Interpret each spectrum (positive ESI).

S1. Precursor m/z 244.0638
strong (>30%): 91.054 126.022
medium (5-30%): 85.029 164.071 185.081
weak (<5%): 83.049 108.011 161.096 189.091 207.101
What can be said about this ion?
Main product ions: 185.081 C9H13O4+, 164.071 C9H10NO2+, 126.022 C2H8NO3S+, 91.054 C7H7+, 85.029 C4H5O2+, 83.049 C5H7O+. Ion C10H14NO4S+, likely [M+H]+ of C10H13NO4S; structure open. Observed at 63 s.
Candidates for C10H13NO4S [M+H]+, with the chance of each: phenylacetyltaurine, O=C(Cc1ccccc1)NCCS(=O)(=O)O: 45%; none of these: 55%

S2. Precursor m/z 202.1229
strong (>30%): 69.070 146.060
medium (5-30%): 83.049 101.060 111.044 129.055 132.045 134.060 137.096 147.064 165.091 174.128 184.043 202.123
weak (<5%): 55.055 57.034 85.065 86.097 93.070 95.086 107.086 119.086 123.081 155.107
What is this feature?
Peaks explained: 146.060 C9H8NO+, 69.070 C5H9+. Ion C13H16NO+, likely [M+H]+ of C13H15NO; structure open. Observed at 68 s.

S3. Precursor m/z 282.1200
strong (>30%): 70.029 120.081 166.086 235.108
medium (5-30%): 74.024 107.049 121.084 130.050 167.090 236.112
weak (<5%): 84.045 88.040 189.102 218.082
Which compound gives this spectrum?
Ion formula probably C11H16N5O4+. Another ion of the same compound would help confirm this. Observed at 73 s.

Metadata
Organism or sample type: Homo sapiens
Mass spectrometer: Q Exactive
Material: urine
Extract: methanol
Clinical group: healthy
Method: C18 positive ESI, Q Exactive
Data set: Amerindians UrbanizationGradient
